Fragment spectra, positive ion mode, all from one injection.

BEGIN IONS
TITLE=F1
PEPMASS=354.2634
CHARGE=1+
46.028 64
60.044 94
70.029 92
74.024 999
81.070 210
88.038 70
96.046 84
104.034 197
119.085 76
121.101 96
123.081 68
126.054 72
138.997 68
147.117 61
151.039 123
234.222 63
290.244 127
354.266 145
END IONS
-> The ion is C20H36NO4+. Possibly formed in the source. RT = 7.4 min.
Peaks: 46.028 CH4NO+ | 60.044 C2H6NO+ | 70.029 C3H4NO+ | 74.024 C2H4NO2+ | 81.070 C6H9+ | 88.038 C3H6NO2+ | 104.034 C3H6NO3+ | 119.085 C9H11+ | 121.101 C9H13+ | 123.081 C8H11O+ | 126.054 C6H8NO2+ | 147.117 C11H15+ | 151.039 C8H7O3+ | 354.266 precursor

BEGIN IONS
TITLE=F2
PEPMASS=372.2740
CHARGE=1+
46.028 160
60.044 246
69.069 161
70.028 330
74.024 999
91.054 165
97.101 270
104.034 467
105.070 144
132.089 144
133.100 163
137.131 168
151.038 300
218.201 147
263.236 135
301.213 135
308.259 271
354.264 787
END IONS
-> The ion is C20H38NO5+. RT = 7.4 min.
Peaks: 46.028 CH4NO+ | 60.044 C2H6NO+ | 69.069 C5H9+ | 70.028 C3H4NO+ | 74.024 C2H4NO2+ | 91.054 C7H7+ | 97.101 C7H13+ | 104.034 C3H6NO3+ | 105.070 C8H9+ | 133.100 C10H13+ | 137.131 C10H17+ | 151.038 C8H7O3+ | 218.201 C16H26+• | 263.236 C18H31O+ | 308.259 C19H34NO2+ loss of CH2O2 + H2O | 354.264 C20H36NO4+ loss of H2O

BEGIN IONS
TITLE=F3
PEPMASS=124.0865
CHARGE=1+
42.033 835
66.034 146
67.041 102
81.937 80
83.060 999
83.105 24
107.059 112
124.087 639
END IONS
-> The ion is C6H10N3+. RT = 7.4 min.
Peaks: 42.033 C2H4N+ loss of C4H6N2 | 66.034 C4H4N+ loss of C2H6N2 | 83.060 C4H7N2+ loss of C2H3N | 107.059 C6H7N2+ loss of NH3 | 124.087 precursor

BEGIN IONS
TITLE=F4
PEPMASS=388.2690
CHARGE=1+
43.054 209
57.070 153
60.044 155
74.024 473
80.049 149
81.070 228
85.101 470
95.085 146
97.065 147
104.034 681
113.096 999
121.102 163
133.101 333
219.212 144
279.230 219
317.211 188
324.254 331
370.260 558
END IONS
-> C20H38NO6+; most likely C20H37NO6 as [M+H]+. No structure assigned. RT = 7.7 min.
Possible structures for C20H37NO6 [M+H]+ (probability): CCCCCCC(=O)CCCCCCC=CC(O)C(O)C(O)C(N)C(=O)O (in silico) 0.19 | something else 0.81
Peaks: 43.054 C3H7+ | 57.070 C4H9+ | 60.044 C2H6NO+ | 74.024 C2H4NO2+ | 80.049 C5H6N+ | 81.070 C6H9+ | 85.101 C6H13+ | 95.085 C7H11+ | 97.065 C6H9O+ | 104.034 C3H6NO3+ | 113.096 C7H13O+ | 133.101 C10H13+ | 279.230 C18H31O2+ | 317.211 C20H29O3+ loss of H9NO3 | 370.260 C20H36NO5+ loss of H2O

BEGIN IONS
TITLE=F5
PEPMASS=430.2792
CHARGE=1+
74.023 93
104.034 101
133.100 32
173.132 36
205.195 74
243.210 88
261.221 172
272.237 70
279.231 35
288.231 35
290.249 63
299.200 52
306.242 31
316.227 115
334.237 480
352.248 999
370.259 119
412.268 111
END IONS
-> C22H40NO7+; most likely C22H39NO7 as [M+H]+. No structure assigned. RT = 7.7 min.
Peaks: 74.023 C2H4NO2+ | 104.034 C3H6NO3+ | 205.195 C15H25+ | 261.221 C18H29O+ | 272.237 C19H30N+ | 299.200 C20H27O2+ | 316.227 C20H30NO2+ | 334.237 C20H32NO3+ loss of C2H8O4 | 352.248 C20H34NO4+ loss of C2H6O3 | 370.259 C20H36NO5+ loss of C2H4O2 | 412.268 C22H38NO6+ loss of H2O

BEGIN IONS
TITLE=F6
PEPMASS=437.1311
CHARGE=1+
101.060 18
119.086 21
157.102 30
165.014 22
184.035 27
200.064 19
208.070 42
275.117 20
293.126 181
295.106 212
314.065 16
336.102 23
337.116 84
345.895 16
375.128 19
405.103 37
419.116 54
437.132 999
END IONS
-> The ion is C21H22N2NaO7+. This ion alone may not settle the call. RT = 7.8 min.
Peaks: 101.060 C5H9O2+ | 119.086 C9H11+ | 165.014 C3H5N2O6+ | 184.035 C9H7NNaO2+ | 275.117 C18H15N2O+ | 293.126 C16H18N2NaO2+ | 314.065 C16H12NO6+ | 405.103 C20H18N2NaO6+ loss of CH4O | 437.132 precursor

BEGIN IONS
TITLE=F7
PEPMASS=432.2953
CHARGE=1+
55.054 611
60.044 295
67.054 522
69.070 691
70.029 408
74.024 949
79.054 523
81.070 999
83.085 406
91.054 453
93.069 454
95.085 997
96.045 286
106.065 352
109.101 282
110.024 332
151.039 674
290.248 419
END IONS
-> C22H42NO7+; most likely C22H41NO7 as [M+H]+. No structure assigned. RT = 7.8 min.
Possible structures for C22H41NO7 [M+H]+ (probability): Sphingofungin C, CCCCCCC(O)CCCCCCC=CC(OC(C)=O)C(O)C(O)C(N)C(=O)O 0.18 | 4-acetyloxy-2-amino-3,5,14-trihydroxyicos-6-enoic acid, CCCCCCC(O)CCCCCCC=CC(O)C(OC(C)=O)C(O)C(N)C(=O)O 0.06 | something else 0.76
Peaks: 55.054 C4H7+ | 60.044 C2H6NO+ | 67.054 C5H7+ | 69.070 C5H9+ | 70.029 C3H4NO+ | 74.024 C2H4NO2+ | 79.054 C6H7+ | 81.070 C6H9+ | 83.085 C6H11+ | 91.054 C7H7+ | 93.069 C7H9+ | 95.085 C7H11+ | 96.045 C5H6NO+ | 106.065 C7H8N+ | 109.101 C8H13+ | 110.024 C5H4NO2+ | 151.039 C8H7O3+ | 290.248 C19H32NO+

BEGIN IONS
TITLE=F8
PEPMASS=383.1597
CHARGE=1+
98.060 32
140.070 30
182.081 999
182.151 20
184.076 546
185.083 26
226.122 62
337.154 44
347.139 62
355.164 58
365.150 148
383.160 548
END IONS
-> C21H23N2O5+ fits the precursor and fragments; [M+H]+ of C21H22N2O5. Structure not assigned. RT = 7.9 min.
Peaks: 182.081 C9H12NO3+ | 184.076 C12H10NO+ | 226.122 C15H16NO+ | 337.154 C20H21N2O3+ loss of CH2O2 | 347.139 C21H19N2O3+ loss of 2 H2O | 355.164 C20H23N2O4+ loss of CO | 365.150 C21H21N2O4+ loss of H2O | 383.160 precursor

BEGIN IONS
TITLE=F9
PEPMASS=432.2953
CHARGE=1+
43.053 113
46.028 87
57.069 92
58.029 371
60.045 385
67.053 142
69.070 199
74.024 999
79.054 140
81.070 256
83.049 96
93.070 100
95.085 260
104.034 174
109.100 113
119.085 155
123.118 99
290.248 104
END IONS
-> C22H42NO7+; most likely C22H41NO7 as [M+H]+. No structure assigned. RT = 8.1 min.
Possible structures for C22H41NO7 [M+H]+ (probability): Sphingofungin C, CCCCCCC(O)CCCCCCC=CC(OC(C)=O)C(O)C(O)C(N)C(=O)O 0.19 | 4-acetyloxy-2-amino-3,5,14-trihydroxyicos-6-enoic acid, CCCCCCC(O)CCCCCCC=CC(O)C(OC(C)=O)C(O)C(N)C(=O)O 0.06 | something else 0.75
Peaks: 43.053 C3H7+ | 46.028 CH4NO+ | 57.069 C4H9+ | 58.029 C2H4NO+ | 60.045 C2H6NO+ | 69.070 C5H9+ | 74.024 C2H4NO2+ | 79.054 C6H7+ | 81.070 C6H9+ | 83.049 C5H7O+ | 93.070 C7H9+ | 95.085 C7H11+ | 104.034 C3H6NO3+ | 109.100 C8H13+ | 119.085 C9H11+ | 290.248 C19H32NO+

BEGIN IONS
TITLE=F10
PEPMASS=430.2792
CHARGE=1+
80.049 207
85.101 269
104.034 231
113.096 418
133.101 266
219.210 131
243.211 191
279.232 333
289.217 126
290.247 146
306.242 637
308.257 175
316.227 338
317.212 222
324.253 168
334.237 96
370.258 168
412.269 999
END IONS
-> C22H40NO7+; most likely C22H39NO7 as [M+H]+. No structure assigned. RT = 8.1 min.
Possible structures for C22H39NO7 [M+H]+ (probability): CCCCCCC(=O)CCCCCCC=CC(OC(C)=O)C(O)C(O)C(N)C(=O)O (in silico) 0.09 | CCCCCCC(=O)CCCCCCC=CC(O)C(OC(C)=O)C(O)C(N)C(=O)O (in silico) 0.03 | something else 0.88
Peaks: 80.049 C5H6N+ | 85.101 C6H13+ | 104.034 C3H6NO3+ | 113.096 C7H13O+ | 133.101 C10H13+ | 219.210 C16H27+ | 279.232 C18H31O2+ | 290.247 C19H32NO+ | 306.242 C19H32NO2+ | 308.257 C19H34NO2+ | 316.227 C20H30NO2+ | 317.212 C20H29O3+ | 324.253 C19H34NO3+ | 334.237 C20H32NO3+ loss of C2H8O4 | 370.258 C20H36NO5+ loss of C2H4O2 | 412.269 C22H38NO6+ loss of H2O

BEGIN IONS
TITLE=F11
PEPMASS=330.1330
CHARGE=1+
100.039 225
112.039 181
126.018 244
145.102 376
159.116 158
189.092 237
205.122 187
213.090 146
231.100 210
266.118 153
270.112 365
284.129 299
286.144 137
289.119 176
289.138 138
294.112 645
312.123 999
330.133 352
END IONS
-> The ion is C18H20NO5+. RT = 8.2 min.
Peaks: 100.039 C4H6NO2+ | 112.039 C5H6NO2+ | 126.018 C5H4NO3+ | 145.102 C11H13+ | 159.116 C12H15+ | 205.122 C13H17O2+ | 213.090 C14H13O2+ | 231.100 C14H15O3+ loss of C4H5NO2 | 266.118 C17H16NO2+ loss of CH2O2 + H2O | 270.112 C16H16NO3+ loss of C2H4O2 | 284.129 C17H18NO3+ loss of CH2O2 | 286.144 C17H20NO3+ loss of CO2 | 294.112 C18H16NO3+ loss of 2 H2O | 312.123 C18H18NO4+ loss of H2O | 330.133 precursor

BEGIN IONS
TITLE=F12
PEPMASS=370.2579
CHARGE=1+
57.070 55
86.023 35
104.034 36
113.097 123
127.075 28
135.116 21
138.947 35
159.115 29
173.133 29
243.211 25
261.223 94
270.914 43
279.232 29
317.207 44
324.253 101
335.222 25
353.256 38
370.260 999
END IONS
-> The ion is C20H36NO5+. Possibly formed in the source. RT = 8.3 min.
Peaks: 57.070 C4H9+ | 86.023 C3H4NO2+ | 104.034 C3H6NO3+ | 113.097 C7H13O+ | 127.075 C7H11O2+ | 135.116 C10H15+ | 243.211 C18H27+ | 279.232 C18H31O2+ loss of C2H5NO3 | 324.253 C19H34NO3+ loss of CH2O2 | 335.222 C20H31O4+ loss of H2O + NH3 | 353.256 C20H35NO4+• | 370.260 precursor

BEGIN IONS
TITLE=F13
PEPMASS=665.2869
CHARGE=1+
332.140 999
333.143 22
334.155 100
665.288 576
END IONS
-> The ion is C40H37N6O4+. Likely class: Indoles and derivatives. RT = 9.0 min.
Peaks: 334.155 C20H20N3O2+ | 665.288 precursor

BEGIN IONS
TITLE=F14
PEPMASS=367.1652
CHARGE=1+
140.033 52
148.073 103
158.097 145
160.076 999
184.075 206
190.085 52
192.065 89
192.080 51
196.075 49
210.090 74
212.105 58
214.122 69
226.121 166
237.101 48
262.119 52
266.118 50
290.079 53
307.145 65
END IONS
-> C21H23N2O4+; most likely C21H22N2O4 as [M+H]+. No structure assigned. RT = 9.1 min.
Possible structures for C21H22N2O4 [M+H]+ (probability): Speradine a, CC(=O)C1=C(O)C2C3C4C(=O)N(C)c5cccc(c54)CC3C(C)(C)N2C1=O 0.42 | something else 0.58
Peaks: 140.033 C6H6NO3+ | 158.097 C11H12N+ | 160.076 C10H10NO+ | 184.075 C12H10NO+ | 190.085 C11H12NO2+ | 192.065 C10H10NO3+ | 192.080 C14H10N+ | 196.075 C13H10NO+ | 214.122 C14H16NO+ | 226.121 C15H16NO+ | 237.101 C15H13N2O+ | 266.118 C17H16NO2+ | 290.079 C18H12NO3+ loss of C3H11NO

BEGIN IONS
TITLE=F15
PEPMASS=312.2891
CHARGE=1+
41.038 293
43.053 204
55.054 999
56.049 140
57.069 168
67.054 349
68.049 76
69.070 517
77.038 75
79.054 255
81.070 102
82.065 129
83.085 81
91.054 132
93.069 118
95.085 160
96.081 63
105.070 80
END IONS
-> C19H38NO2+; most likely C19H37NO2 as [M+H]+. No structure assigned. RT = 9.5 min.
Peaks: 41.038 C3H5+ | 43.053 C3H7+ | 55.054 C4H7+ | 56.049 C3H6N+ | 57.069 C4H9+ | 67.054 C5H7+ | 68.049 C4H6N+ | 69.070 C5H9+ | 77.038 C6H5+ | 79.054 C6H7+ | 81.070 C6H9+ | 82.065 C5H8N+ | 83.085 C6H11+ | 91.054 C7H7+ | 93.069 C7H9+ | 95.085 C7H11+ | 96.081 C6H10N+ | 105.070 C8H9+

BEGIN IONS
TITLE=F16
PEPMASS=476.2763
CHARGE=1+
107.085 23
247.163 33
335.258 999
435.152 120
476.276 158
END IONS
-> Lipid: LPE 18:3 (C23H42NO7P, [M+H]+). RT = 9.7 min.
Peaks: 335.258 C21H35O3+ | 476.276 precursor

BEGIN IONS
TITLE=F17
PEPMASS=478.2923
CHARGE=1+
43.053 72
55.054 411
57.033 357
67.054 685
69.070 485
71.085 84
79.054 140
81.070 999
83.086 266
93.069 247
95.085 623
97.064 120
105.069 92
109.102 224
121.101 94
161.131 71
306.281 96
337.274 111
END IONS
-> The ion is C23H45NO7P+. RT = 10.2 min.
Peaks: 43.053 C3H7+ | 55.054 C4H7+ | 57.033 C3H5O+ | 67.054 C5H7+ | 69.070 C5H9+ | 71.085 C5H11+ | 79.054 C6H7+ | 81.070 C6H9+ | 83.086 C6H11+ | 93.069 C7H9+ | 95.085 C7H11+ | 97.064 C6H9O+ | 105.069 C8H9+ | 109.102 C8H13+ | 121.101 C9H13+ | 337.274 C21H37O3+

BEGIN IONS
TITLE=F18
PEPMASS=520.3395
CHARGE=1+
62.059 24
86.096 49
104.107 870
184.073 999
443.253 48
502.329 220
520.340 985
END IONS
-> lysophosphatidylcholine; LPC 18:2; C26H50NO7P; [M+H]+. RT = 10.5 min.
Peaks: 86.096 C5H12N+ | 104.107 C5H14NO+ | 184.073 C5H15NO4P+ | 443.253 C23H40O6P+ loss of C3H11NO | 502.329 C26H49NO6P+ loss of H2O | 520.340 precursor

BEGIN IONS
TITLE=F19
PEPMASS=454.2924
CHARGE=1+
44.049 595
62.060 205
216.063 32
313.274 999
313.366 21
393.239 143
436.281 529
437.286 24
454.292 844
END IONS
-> Fragments are those of a lysophosphatidylethanolamine. Mass fits LPE 16:0, C21H44NO7P, as [M+H]+. RT = 10.6 min.
Peaks: 44.049 C2H6N+ | 62.060 C2H8NO+ | 313.274 C19H37O3+ | 393.239 C19H38O6P+ loss of C2H7NO | 436.281 C21H43NO6P+ loss of H2O | 454.292 precursor

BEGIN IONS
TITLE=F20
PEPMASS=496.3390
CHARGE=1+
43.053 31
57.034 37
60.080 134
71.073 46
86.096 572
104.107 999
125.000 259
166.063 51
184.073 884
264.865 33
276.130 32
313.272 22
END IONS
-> LPC 16:0, C24H50NO7P, [M+H]+; lysophosphatidylcholine by its class-specific fragments. RT = 10.7 min.
Peaks: 60.080 C3H10N+ | 86.096 C5H12N+ | 104.107 C5H14NO+ | 125.000 C2H6O4P+ | 166.063 C5H13NO3P+ | 184.073 C5H15NO4P+

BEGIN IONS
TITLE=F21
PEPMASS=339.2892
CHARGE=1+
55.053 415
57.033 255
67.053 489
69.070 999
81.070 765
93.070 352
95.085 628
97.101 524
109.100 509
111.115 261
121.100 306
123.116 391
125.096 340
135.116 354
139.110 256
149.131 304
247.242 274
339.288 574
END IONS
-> The ion is C21H39O3+. RT = 10.8 min.
Peaks: 57.033 C3H5O+ | 69.070 C5H9+ | 81.070 C6H9+ | 93.070 C7H9+ | 95.085 C7H11+ | 97.101 C7H13+ | 109.100 C8H13+ | 121.100 C9H13+ | 123.116 C9H15+ | 125.096 C8H13O+ | 135.116 C10H15+ | 247.242 C18H31+ loss of C3H8O3 | 339.288 precursor

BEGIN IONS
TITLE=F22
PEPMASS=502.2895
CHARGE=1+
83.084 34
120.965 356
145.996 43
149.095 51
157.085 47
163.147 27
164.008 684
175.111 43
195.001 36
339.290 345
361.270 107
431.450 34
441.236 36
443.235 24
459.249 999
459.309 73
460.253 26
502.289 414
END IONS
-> C23H46NNaO7P+; most likely C23H46NO7P as [M+Na]+. No structure assigned. RT = 10.8 min.
Peaks: 149.095 C10H13O+ | 157.085 C8H13O3+ | 164.008 C2H8NNaO4P+ | 175.111 C12H15O+ | 339.290 C21H39O3+ | 361.270 C21H38NaO3+ | 459.249 C21H41NaO7P+ loss of C2H5N | 502.289 precursor

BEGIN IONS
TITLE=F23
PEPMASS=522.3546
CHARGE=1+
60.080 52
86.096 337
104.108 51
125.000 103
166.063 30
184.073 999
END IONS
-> LPC 18:1, C26H52NO7P, [M+H]+; lysophosphatidylcholine by its class-specific fragments. RT = 10.8 min.
Peaks: 60.080 C3H10N+ | 86.096 C5H12N+ | 125.000 C2H6O4P+ | 184.073 C5H15NO4P+

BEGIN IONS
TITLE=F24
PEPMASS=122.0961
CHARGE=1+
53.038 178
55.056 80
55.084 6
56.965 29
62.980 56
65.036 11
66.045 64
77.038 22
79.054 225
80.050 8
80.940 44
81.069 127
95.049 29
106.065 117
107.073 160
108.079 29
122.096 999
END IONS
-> The ion is C8H12N+. RT = 10.9 min.
Peaks: 53.038 C4H5+ loss of C4H7N | 77.038 C6H5+ loss of C2H7N | 79.054 C6H7+ loss of C2H5N | 81.069 C6H9+ loss of C2H3N | 106.065 C7H8N+ loss of CH4 | 107.073 C7H9N+• | 122.096 precursor

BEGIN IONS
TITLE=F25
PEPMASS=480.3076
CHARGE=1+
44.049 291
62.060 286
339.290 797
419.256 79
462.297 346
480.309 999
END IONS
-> LPE 18:1, C23H46NO7P, [M+H]+; lysophosphatidylethanolamine by its class-specific fragments. RT = 10.9 min.
Peaks: 44.049 C2H6N+ | 62.060 C2H8NO+ | 339.290 C21H39O3+ | 419.256 C21H40O6P+ loss of C2H7NO | 462.297 C23H45NO6P+ loss of H2O | 480.309 precursor

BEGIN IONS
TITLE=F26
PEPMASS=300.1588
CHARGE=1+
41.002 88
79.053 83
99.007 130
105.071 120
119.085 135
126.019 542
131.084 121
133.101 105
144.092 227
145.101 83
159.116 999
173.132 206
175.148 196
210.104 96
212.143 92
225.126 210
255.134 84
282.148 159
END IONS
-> C18H22NO3+; most likely C18H21NO3 as [M+H]+. No structure assigned. RT = 11.1 min.
Peaks: 41.002 C2HO+ | 79.053 C6H7+ | 99.007 C4H3O3+ | 105.071 C8H9+ | 119.085 C9H11+ | 126.019 C5H4NO3+ | 131.084 C10H11+ | 133.101 C10H13+ | 144.092 C11H12+• | 145.101 C11H13+ | 159.116 C12H15+ | 173.132 C13H17+ | 175.148 C13H19+ | 212.143 C15H18N+ loss of C3H4O3 | 282.148 C18H20NO2+ loss of H2O

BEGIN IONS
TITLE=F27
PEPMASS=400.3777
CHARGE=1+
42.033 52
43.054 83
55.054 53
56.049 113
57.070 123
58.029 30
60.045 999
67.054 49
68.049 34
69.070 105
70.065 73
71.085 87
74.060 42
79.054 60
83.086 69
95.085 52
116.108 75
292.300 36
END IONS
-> C24H50NO3+; most likely C24H49NO3 as [M+H]+. No structure assigned. RT = 11.4 min.
Peaks: 42.033 C2H4N+ | 43.054 C3H7+ | 55.054 C4H7+ | 56.049 C3H6N+ | 57.070 C4H9+ | 60.045 C2H6NO+ | 67.054 C5H7+ | 69.070 C5H9+ | 70.065 C4H8N+ | 71.085 C5H11+ | 74.060 C3H8NO+ | 79.054 C6H7+ | 83.086 C6H11+ | 95.085 C7H11+

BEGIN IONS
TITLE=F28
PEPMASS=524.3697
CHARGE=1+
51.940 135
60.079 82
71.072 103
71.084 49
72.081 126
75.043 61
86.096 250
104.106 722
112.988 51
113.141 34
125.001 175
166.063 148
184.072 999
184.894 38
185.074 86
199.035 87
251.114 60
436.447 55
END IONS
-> Lipid: LPC 18:0 (C26H54NO7P, [M+H]+). RT = 11.6 min.
Peaks: 72.081 C4H10N+ | 86.096 C5H12N+ | 104.106 C5H14NO+ | 166.063 C5H13NO3P+ | 184.072 C5H15NO4P+

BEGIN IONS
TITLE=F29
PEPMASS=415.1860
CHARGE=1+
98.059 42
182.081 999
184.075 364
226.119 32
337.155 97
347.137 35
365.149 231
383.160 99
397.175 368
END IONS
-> Formula C22H26N2O6 ([M+H]+), rings plus double bonds: 11. No structure assigned. RT = 12.0 min.
Peaks: 98.059 C5H8NO+ | 182.081 C9H12NO3+ | 184.075 C12H10NO+ | 337.155 C20H21N2O3+ loss of C2H6O3 | 365.149 C21H21N2O4+ loss of CH6O2 | 383.160 C21H23N2O5+ loss of CH4O | 397.175 C22H25N2O5+ loss of H2O

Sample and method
Species: Aspergillus section Flavi
Instrument: Agilent Quadrupole Time-of-Flight LC/MS
Preparation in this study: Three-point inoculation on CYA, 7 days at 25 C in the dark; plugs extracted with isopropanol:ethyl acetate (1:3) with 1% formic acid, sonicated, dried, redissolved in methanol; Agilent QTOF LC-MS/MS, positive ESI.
Sample metadata: extract: isopropanol:ethyl acetate (1:3) with 1% formic acid; medium: Czapek yeast agar (CYA); material: agar culture plugs; time: 7 days
Dataset: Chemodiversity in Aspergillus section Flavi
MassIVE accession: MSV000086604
